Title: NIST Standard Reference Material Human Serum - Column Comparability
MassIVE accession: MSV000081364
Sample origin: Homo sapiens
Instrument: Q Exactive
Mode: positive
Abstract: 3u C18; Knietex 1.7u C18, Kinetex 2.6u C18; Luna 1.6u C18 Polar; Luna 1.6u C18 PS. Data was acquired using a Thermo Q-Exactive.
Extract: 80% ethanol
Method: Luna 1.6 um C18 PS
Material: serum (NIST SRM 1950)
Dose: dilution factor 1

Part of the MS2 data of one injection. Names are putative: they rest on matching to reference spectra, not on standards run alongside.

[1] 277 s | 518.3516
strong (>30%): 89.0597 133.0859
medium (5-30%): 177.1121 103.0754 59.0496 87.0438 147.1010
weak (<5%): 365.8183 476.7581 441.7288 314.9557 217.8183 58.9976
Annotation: Fragment formulas: 177.1121 C8H17O4+, 133.0859 C6H13O3+, 89.0597 C4H9O2+. Ion C23H52NO11+, likely [M+NH4]+ of C23H48O11; structure open. Likely class: Organooxygen compounds. (p = 0.96)

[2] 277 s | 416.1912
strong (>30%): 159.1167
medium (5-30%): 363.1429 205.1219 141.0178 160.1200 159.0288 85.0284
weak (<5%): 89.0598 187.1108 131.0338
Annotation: Main product ions: 363.1429 C19H23O7+, 159.1167 C12H15+. Ion C19H30NO9+, likely [M+NH4]+ of C19H26O9; structure open. (p = 0.98)

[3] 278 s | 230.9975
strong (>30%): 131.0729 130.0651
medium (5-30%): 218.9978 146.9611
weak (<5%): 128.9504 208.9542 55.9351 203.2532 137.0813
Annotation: No confident match or formula.

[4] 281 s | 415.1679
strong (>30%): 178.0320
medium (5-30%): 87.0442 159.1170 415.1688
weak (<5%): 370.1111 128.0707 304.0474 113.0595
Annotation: C22H26N2O4S, seen as [M+H]+; assigned to Diltiazem, COc1ccc(C2Sc3ccccc3N(CCN(C)C)C(=O)C2OC(C)=O)cc1. Likely class: Benzothiazepines. (p = 0.96).
Possible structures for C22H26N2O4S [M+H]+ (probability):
Diltiazem, COc1ccc(C2Sc3ccccc3N(CCN(C)C)C(=O)C2OC(C)=O)cc1, p=96%
something else, p=4%

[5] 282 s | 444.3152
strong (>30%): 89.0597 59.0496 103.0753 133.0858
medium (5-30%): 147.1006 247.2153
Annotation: Ion C20H46NO9+, likely [M+NH4]+ of C20H42O9; structure open. Likely class: Organooxygen compounds. (p = 0.98)

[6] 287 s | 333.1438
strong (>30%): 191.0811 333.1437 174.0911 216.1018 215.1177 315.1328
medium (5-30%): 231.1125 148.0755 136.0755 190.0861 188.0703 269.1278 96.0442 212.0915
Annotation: Ion C17H21N2O5+, likely [M+H]+ of C17H20N2O5; structure open. (p = 0.87)

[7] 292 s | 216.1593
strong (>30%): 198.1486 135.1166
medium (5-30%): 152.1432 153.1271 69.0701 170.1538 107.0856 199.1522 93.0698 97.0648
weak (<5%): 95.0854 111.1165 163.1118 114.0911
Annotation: Assigned ions: 198.1486 C11H20NO2+, 153.1271 C10H17O+, 152.1432 C10H18N+, 135.1166 C10H15+. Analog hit: a known compound | CCCC(C)CC(CN)CC(=O)O | [M+H]+ | delta +27.9949 | +CO. That gives C11H21NO3 ([M+H]+). The formula is firmer than the structure.

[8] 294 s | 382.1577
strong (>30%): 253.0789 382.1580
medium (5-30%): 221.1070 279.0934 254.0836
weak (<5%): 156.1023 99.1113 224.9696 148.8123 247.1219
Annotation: Ion C21H24N3O2S+, likely [M+H]+ of C21H23N3O2S; structure open. Likely class: Benzothiazepines. (p = 0.97)

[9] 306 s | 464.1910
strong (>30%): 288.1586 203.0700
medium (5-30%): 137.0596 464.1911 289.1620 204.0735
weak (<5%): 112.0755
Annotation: Ion C23H30NO9+, likely [M+H]+ of C23H29NO9; structure open. (p = 0.99).
Possible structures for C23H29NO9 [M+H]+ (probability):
COc1cc(C=CC=CC(=O)N2CCCCC2)ccc1OC1OC(C(=O)O)C(O)C(O)C1O (in silico), p=21%
COc1ccc(C=CC=CC(=O)N2CCCCC2)cc1OC1OC(C(=O)O)C(O)C(O)C1O (in silico), p=3%
something else, p=76%

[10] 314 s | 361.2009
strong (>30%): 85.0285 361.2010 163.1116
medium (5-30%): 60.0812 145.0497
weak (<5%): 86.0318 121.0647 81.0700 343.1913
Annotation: Best ion formula, uncertain: C21H29O5+. (p = 0.66).
Possible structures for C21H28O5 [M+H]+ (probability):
Cortisone, CC12CCC(=O)C=C1CCC1C2C(=O)CC2(C)C1CCC2(O)C(=O)CO, p=23%
something else, p=77%

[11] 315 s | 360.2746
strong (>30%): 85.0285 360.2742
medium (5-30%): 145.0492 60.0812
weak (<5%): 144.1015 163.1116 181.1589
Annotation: Lipid: CAR 12:0;O (C19H37NO5, [M+H]+).

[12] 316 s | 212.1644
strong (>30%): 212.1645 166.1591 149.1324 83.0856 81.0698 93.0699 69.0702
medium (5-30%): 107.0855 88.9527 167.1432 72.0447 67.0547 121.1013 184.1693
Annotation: Ion formula C12H22NO2+; adduct and structure open. (p = 1.00).
Possible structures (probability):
azacyclotridecane-2,13-dione, O=C1CCCCCCCCCCC(=O)N1 as [M+H]+, p=16%
12-amino-12-oxododecanoic acid, NC(=O)CCCCCCCCCCC(=O)O as [M+H-H2O]+ (in silico), p=9%
something else, p=75%

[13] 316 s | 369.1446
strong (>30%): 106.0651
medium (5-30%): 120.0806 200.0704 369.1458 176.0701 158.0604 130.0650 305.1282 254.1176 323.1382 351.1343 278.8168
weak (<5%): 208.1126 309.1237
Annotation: Ion C20H21N2O5+, likely [M+H]+ of C20H20N2O5; structure open. Likely class: Carboxylic acids and derivatives. (p = 0.99).
Possible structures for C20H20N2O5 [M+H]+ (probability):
O=C(O)CC(N=Cc1ccccc1)C(=O)NC(Cc1ccccc1)C(=O)O (in silico), p=13%
O=C(O)CC1NC(c2ccccc2)N(C(Cc2ccccc2)C(=O)O)C1=O (in silico), p=5%
something else, p=82%

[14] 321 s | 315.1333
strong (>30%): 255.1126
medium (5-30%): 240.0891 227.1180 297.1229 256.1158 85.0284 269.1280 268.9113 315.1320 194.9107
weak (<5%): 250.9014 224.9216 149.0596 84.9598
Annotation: Ion C17H19N2O4+, likely [M+H]+ of C17H18N2O4; structure open. (p = 0.95)

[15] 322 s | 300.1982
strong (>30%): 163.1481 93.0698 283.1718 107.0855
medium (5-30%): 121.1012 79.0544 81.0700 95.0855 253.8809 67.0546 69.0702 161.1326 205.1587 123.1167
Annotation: Ion formula C16H30NO2S+; adduct and structure open. (p = 0.93)

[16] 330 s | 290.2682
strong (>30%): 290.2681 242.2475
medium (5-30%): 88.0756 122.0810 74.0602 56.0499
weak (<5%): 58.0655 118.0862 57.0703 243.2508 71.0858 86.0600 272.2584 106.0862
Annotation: Peaks explained: 242.2475 C15H32NO+, 88.0756 C4H10NO+. Ion formula C16H36NO3+; adduct and structure open. Likely class: Organonitrogen compounds. (p = 0.99)

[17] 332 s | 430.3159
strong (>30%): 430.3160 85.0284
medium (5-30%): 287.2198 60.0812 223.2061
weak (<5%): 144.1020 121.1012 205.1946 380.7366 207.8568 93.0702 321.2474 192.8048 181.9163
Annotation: CAR 16:1;O2, C23H43NO6, [M+H]+; acylcarnitine by its class-specific fragments.

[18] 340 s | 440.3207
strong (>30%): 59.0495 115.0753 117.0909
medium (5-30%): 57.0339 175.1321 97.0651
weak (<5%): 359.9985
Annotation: Ion C21H46NO8+, likely [M+NH4]+ of C21H42O8; structure open. Likely class: Organooxygen compounds. (p = 1.00).
Possible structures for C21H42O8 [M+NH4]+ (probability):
CC(O)COC(C)COC(C)COC(C)COC(C)COC(C)COCC1CO1 (in silico), p=10%
CC(=O)COC(C)COC(C)COC(C)COC(C)COC(C)COC(C)CO (in silico), p=3%
something else, p=87%

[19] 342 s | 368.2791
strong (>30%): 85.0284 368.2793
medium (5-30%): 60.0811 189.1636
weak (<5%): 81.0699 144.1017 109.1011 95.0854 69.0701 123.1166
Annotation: Assigned ions: 85.0284 C4H5O2+, 60.0811 C3H10N+. Level 3: CAR 14:2 | C21H37NO4 | [M+H]+.

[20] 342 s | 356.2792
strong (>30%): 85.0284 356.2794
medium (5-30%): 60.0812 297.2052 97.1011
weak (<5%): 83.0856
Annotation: CAR 13:1, C20H37NO4, [M+H]+; acylcarnitine by its class-specific fragments.

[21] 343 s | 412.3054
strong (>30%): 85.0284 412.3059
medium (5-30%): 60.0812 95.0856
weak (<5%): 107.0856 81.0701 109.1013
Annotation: Lipid: CAR 16:2;O (C23H41NO5, [M+H]+).

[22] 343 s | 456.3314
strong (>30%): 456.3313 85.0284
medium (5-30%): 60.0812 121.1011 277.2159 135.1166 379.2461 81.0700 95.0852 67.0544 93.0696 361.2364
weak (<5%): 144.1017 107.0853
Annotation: Main product ions: 277.2159 C18H29O2+, 121.1011 C9H13+, 85.0284 C4H5O2+, 60.0812 C3H10N+. Level 3: CAR 18:2;O2 | C25H45NO6 | [M+H]+. Only the carbons, unsaturation and extra oxygens of the chain are known.

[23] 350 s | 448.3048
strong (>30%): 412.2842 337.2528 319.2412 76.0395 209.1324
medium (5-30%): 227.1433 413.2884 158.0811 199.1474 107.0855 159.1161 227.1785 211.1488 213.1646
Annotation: glycocholic acid, C26H43NO6, [M+H-H2O]+, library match (level 2). SMILES CC(CCC(=O)NCC(=O)O)C1CCC2C3C(O)CC4CC(O)CCC4(C)C3CC(O)C12C No standard was run, so an isomer is possible. (Lipids and lipid-like molecules / Steroids and steroid derivatives)

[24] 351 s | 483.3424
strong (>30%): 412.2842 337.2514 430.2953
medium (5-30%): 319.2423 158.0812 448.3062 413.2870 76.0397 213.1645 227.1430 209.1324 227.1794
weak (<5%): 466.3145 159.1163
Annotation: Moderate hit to glycocholic acid, CC(CCC(=O)NCC(=O)O)C1CCC2C3C(O)CC4CC(O)CCC4(C)C3CC(O)C12C; C26H43NO6 as [M+NH4]+. The formula is firmer than the structure. Class: Lipids and lipid-like molecules > Steroids and steroid derivatives.

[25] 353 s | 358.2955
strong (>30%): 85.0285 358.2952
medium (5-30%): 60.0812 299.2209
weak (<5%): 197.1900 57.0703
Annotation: Fragment formulas: 85.0285 C4H5O2+, 60.0812 C3H10N+. Level 3: CAR 13:0 | C20H39NO4 | [M+H]+.

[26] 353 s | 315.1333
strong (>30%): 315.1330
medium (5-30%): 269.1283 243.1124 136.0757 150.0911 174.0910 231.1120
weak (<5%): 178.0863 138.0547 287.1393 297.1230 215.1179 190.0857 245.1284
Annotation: Assigned ions: 269.1283 C16H17N2O2+, 243.1124 C14H15N2O2+, 231.1120 C13H15N2O2+, 174.0910 C11H12NO+, 150.0911 C9H12NO+, 136.0757 C8H10NO+. Ion C17H19N2O4+, likely [M+H]+ of C17H18N2O4; structure open. (p = 0.74)

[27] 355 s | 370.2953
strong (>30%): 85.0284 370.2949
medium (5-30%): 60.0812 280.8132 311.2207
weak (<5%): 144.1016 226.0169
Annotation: acylcarnitine; CAR 14:1; C21H39NO4; [M+H]+.

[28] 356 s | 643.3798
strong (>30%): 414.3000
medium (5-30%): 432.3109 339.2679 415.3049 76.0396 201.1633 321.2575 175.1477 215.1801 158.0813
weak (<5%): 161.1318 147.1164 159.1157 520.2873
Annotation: Ion C32H55N2O11+, likely [M+NH4]+ of C32H51NO11; structure open. (p = 0.92).
Possible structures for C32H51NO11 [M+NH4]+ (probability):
Glycochenodeoxycholic acid 3-glucuronide, CC(CCC(=O)NCC(=O)O)C1CCC2C3C(O)CC4CC(OC5OC(C(=O)O)C(O)C(O)C5O)CCC4(C)C3CCC12C, p=30%
something else, p=70%

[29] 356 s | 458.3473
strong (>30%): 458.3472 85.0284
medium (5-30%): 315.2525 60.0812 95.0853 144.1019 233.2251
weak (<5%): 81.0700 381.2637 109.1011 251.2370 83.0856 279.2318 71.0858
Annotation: Level 3: CAR 18:1;O2 | C25H47NO6 | [M+H]+. Only the carbons, unsaturation and extra oxygens of the chain are known.

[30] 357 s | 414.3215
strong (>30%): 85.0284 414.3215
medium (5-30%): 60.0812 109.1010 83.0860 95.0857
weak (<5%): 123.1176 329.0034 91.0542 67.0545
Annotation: acylcarnitine; CAR 16:1;O; C23H43NO5; [M+H]+.

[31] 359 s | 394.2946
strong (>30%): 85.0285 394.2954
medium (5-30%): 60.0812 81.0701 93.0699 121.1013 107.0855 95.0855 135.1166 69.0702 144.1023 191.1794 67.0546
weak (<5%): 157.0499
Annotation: Ion formula C23H40NO4+; adduct and structure open. (p = 1.00)

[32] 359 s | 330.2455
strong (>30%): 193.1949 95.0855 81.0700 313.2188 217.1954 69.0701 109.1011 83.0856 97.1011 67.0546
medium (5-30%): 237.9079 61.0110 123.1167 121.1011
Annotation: Ion C18H36NO2S+; neutral C18H35NO2S, RDBE 2; structure open.

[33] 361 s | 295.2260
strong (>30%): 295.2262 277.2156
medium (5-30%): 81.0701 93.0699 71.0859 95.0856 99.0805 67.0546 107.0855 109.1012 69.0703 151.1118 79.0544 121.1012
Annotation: Ion formula C18H31O3+; adduct and structure open. (p = 1.00)
